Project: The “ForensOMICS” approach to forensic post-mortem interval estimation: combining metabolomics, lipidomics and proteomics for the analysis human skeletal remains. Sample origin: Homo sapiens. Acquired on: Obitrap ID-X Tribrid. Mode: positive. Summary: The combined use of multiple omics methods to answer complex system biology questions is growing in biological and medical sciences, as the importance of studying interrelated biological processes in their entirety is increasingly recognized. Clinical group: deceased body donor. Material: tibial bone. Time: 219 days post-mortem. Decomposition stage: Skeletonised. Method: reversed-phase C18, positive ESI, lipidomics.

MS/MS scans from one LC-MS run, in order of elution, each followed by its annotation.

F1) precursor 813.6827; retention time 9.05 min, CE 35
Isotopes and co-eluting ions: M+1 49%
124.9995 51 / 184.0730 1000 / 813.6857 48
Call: Level 3: SM 42:2;O2 | C47H93N2O6P | [M+H]+.
Peak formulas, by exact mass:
813.6857 = precursor
184.0730 = C5H15NO4P+
124.9995 = C2H6O4P+

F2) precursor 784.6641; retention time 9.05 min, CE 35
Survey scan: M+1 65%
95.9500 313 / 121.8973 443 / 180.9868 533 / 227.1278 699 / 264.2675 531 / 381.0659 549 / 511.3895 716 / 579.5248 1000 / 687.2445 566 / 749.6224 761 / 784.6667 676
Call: Level 3: HexCer 18:1;O2/22:0 | C46H89NO8 | [M+H]+. Double-bond positions are not determined.
Peak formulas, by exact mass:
784.6667 = precursor
264.2675 = C18H34N+
227.1278 = C12H19O4+

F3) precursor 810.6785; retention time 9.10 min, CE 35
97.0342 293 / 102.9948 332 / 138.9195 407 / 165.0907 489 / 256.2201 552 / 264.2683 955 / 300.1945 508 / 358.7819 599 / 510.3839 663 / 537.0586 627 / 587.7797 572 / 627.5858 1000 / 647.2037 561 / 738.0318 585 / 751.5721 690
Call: Level 3: HexCer 18:1;O2/24:1 | C48H91NO8 | [M+H]+. Double-bond positions are not determined.
Peak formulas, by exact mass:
300.1945 = C19H26NO2+
264.2683 = C18H34N+
165.0907 = C10H13O2+

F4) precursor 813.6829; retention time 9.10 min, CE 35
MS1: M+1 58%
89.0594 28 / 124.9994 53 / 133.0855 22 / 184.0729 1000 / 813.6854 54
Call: Level 3: SM 42:2;O2 | C47H93N2O6P | [M+H]+. Sum composition; the individual chains are not resolved.
Peak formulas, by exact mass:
813.6854 = precursor
184.0729 = C5H15NO4P+
124.9994 = C2H6O4P+

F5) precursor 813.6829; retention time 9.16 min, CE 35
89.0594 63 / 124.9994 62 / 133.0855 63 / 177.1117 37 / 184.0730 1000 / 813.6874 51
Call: Lipid SM 42:2;O2 (C47H93N2O6P, [M+H]+); chains and positions are not fixed.
Peak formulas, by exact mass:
813.6874 = precursor
184.0730 = C5H15NO4P+
124.9994 = C2H6O4P+

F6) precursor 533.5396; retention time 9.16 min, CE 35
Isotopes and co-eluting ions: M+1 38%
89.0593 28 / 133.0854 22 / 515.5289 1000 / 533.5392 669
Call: Ion formula C35H69N2O+; adduct and structure open.
Peak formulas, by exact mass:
533.5392 = precursor
515.5289 = C35H67N2+ loss of H2O

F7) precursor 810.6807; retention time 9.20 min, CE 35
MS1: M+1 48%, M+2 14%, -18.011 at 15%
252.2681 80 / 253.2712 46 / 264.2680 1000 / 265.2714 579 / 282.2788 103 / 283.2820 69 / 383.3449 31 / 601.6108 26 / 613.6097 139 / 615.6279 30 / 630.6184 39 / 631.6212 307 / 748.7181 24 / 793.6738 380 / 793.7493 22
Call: hexosylceramide; HexCer 18:1;O2/24:1; C48H91NO8; [M+H]+. Double-bond positions are not determined.
Peak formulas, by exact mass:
793.6738 = C48H91NO7+•
613.6097 = C39H81O4+ loss of C9H11NO4
282.2788 = C18H36NO+
264.2680 = C18H34N+
252.2681 = C17H34N+

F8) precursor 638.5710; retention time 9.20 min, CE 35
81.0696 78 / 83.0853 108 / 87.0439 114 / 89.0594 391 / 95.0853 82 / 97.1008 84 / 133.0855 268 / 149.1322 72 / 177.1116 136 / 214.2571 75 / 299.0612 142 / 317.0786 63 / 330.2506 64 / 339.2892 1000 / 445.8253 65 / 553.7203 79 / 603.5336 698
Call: Likely formula C39H72O5 ([M+NH4]+, ion C39H76NO5+).
Peak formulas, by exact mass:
603.5336 = C39H71O4+ loss of H2O + NH3
339.2892 = C21H39O3+
149.1322 = C11H17+
97.1008 = C7H13+
95.0853 = C7H11+
87.0439 = C4H7O2+
83.0853 = C6H11+
81.0696 = C6H9+

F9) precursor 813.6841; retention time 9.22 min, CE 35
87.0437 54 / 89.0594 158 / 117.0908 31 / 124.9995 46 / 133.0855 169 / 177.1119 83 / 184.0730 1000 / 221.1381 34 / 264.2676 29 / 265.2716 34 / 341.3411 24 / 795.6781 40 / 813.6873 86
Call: Lipid SM 42:2;O2 (C47H93N2O6P, [M+H]+); chains and positions are not fixed.
Peak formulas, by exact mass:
813.6873 = precursor
184.0730 = C5H15NO4P+
124.9995 = C2H6O4P+
87.0437 = C4H7O2+

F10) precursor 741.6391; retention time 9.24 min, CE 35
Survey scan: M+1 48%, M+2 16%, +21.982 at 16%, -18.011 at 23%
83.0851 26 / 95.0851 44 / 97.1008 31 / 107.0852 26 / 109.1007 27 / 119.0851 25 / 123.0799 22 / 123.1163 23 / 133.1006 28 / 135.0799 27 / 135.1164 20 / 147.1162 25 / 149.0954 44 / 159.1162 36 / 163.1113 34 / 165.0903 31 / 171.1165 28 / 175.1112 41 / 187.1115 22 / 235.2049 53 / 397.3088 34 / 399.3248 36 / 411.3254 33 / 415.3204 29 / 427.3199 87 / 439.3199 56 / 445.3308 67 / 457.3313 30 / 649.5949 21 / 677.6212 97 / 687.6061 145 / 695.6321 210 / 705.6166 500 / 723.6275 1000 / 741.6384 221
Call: Ion formula probably C48H85O5+.
Peak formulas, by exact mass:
741.6384 = precursor
723.6275 = C48H83O4+ loss of H2O
705.6166 = C48H81O3+ loss of 2 H2O
695.6321 = C47H83O3+ loss of CH2O2
687.6061 = C48H79O2+ loss of 3 H2O
677.6212 = C47H81O2+ loss of CH2O2 + H2O
445.3308 = C28H45O4+
427.3199 = C28H43O3+
235.2049 = C16H27O+
175.1112 = C12H15O+
149.0954 = C10H13O+
95.0851 = C7H11+

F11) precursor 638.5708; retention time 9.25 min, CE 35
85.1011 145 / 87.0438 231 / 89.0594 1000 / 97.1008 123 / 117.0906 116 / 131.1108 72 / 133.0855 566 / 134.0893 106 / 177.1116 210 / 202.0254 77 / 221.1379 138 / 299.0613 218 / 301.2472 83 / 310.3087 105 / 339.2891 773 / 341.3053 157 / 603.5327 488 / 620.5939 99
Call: Likely formula C39H72O5 ([M+NH4]+, ion C39H76NO5+).
Peak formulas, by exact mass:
603.5327 = C39H71O4+ loss of H2O + NH3
339.2891 = C21H39O3+
310.3087 = C20H40NO+
117.0906 = C6H13O2+
97.1008 = C7H13+
87.0438 = C4H7O2+
85.1011 = C6H13+

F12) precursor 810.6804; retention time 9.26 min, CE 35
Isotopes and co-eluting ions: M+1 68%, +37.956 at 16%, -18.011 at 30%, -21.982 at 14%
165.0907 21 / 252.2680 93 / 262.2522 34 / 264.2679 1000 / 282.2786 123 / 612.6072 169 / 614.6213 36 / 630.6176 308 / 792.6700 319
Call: hexosylceramide; HexCer 18:1;O2/24:1; C48H91NO8; [M+H]+.
Peak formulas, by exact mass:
792.6700 = C48H90NO7+ loss of H2O
630.6176 = C42H80NO2+ loss of C6H12O6
612.6072 = C42H78NO+ loss of C6H14O7
282.2786 = C18H36NO+
264.2679 = C18H34N+
252.2680 = C17H34N+

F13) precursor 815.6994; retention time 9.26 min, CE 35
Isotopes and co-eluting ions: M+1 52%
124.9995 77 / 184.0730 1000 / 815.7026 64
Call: sphingomyelin; SM 42:1;O2; C47H95N2O6P; [M+H]+. Only the total of carbons and double bonds is known.
Peak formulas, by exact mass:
815.7026 = precursor
184.0730 = C5H15NO4P+
124.9995 = C2H6O4P+

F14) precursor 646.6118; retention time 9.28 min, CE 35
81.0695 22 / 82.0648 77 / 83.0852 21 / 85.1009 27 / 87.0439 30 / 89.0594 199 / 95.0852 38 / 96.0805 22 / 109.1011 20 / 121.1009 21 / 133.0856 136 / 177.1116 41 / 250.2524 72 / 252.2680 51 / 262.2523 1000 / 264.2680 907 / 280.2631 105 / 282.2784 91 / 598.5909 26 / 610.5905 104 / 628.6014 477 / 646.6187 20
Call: Lipid Cer 42:3;O2 (C42H79NO3, [M+H]+); chains and positions are not fixed.
Peak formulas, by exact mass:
646.6187 = precursor
628.6014 = C42H78NO2+ loss of H2O
610.5905 = C42H76NO+ loss of 2 H2O
282.2784 = C18H36NO+
280.2631 = C18H34NO+
264.2680 = C18H34N+
262.2523 = C18H32N+
252.2680 = C17H34N+
250.2524 = C17H32N+
82.0648 = C5H8N+

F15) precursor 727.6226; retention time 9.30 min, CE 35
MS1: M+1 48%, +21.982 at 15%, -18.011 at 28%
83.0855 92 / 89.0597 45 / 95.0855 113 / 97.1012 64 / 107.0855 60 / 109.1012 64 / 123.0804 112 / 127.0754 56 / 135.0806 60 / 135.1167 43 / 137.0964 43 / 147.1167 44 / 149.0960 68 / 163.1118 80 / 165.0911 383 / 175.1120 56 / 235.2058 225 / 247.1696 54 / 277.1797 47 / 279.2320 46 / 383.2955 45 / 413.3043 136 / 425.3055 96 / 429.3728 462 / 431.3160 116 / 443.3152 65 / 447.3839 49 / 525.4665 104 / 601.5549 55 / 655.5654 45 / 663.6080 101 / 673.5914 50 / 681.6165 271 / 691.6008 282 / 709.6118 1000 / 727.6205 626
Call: Formula only (level 4): ion C47H83O5+; adduct uncertain.
Peak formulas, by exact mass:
727.6205 = precursor
709.6118 = C47H81O4+ loss of H2O
691.6008 = C47H79O3+ loss of 2 H2O
681.6165 = C46H81O3+ loss of CH2O2
673.5914 = C47H77O2+ loss of 3 H2O
655.5654 = C43H75O4+ loss of C4H8O
601.5549 = C40H73O3+ loss of C7H10O2
525.4665 = C36H61O2+
443.3152 = C28H43O4+
429.3728 = C29H49O2+
413.3043 = C27H41O3+
279.2320 = C18H31O2+
277.1797 = C17H25O3+
235.2058 = C16H27O+
175.1120 = C12H15O+
165.0911 = C10H13O2+
163.1118 = C11H15O+
149.0960 = C10H13O+
147.1167 = C11H15+
137.0964 = C9H13O+
135.1167 = C10H15+
135.0806 = C9H11O+
127.0754 = C7H11O2+
123.0804 = C8H11O+
109.1012 = C8H13+
107.0855 = C8H11+
97.1012 = C7H13+
95.0855 = C7H11+
83.0855 = C6H11+

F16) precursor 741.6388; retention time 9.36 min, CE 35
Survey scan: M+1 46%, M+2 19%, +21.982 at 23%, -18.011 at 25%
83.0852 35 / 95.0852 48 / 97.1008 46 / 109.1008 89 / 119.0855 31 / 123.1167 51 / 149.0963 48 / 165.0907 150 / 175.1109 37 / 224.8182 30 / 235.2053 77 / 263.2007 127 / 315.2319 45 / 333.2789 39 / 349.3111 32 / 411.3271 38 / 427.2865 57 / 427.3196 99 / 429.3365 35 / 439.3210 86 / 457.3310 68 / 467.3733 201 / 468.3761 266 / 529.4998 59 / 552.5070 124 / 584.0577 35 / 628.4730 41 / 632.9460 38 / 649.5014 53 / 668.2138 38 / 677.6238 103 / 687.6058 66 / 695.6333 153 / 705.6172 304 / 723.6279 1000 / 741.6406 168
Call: Formula only (level 4): ion C48H85O5+; adduct uncertain.
Peak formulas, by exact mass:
741.6406 = precursor
723.6279 = C48H83O4+ loss of H2O
705.6172 = C48H81O3+ loss of 2 H2O
695.6333 = C47H83O3+ loss of CH2O2
687.6058 = C48H79O2+ loss of 3 H2O
467.3733 = C28H51O5+
457.3310 = C29H45O4+
427.3196 = C28H43O3+
315.2319 = C21H31O2+
263.2007 = C17H27O2+
235.2053 = C16H27O+
165.0907 = C10H13O2+
149.0963 = C10H13O+
123.1167 = C9H15+
109.1008 = C8H13+
97.1008 = C7H13+
95.0852 = C7H11+

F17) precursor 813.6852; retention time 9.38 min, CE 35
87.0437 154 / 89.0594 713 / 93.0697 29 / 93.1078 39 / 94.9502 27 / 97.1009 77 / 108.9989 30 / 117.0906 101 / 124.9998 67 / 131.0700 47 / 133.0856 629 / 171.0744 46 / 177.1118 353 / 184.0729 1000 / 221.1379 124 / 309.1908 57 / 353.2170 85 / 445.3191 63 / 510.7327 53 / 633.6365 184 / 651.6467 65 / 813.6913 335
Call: Lipid SM 42:2;O2 (C47H93N2O6P, [M+H]+); chains and positions are not fixed.
Peak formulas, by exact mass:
813.6913 = precursor
184.0729 = C5H15NO4P+
131.0700 = C6H11O3+
124.9998 = C2H6O4P+
117.0906 = C6H13O2+
97.1009 = C7H13+
87.0437 = C4H7O2+

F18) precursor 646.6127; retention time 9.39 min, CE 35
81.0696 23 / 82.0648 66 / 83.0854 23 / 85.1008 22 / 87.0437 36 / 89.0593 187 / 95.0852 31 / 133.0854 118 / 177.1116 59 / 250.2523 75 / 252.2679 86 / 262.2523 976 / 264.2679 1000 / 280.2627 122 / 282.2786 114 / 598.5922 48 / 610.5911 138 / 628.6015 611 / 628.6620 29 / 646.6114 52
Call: Lipid Cer 42:3;O2 (C42H79NO3, [M+H]+); chains and positions are not fixed.
Peak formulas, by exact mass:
646.6114 = precursor
628.6015 = C42H78NO2+ loss of H2O
610.5911 = C42H76NO+ loss of 2 H2O
598.5922 = C41H76NO+ loss of CH4O2
282.2786 = C18H36NO+
280.2627 = C18H34NO+
264.2679 = C18H34N+
262.2523 = C18H32N+
252.2679 = C17H34N+
250.2523 = C17H32N+
82.0648 = C5H8N+
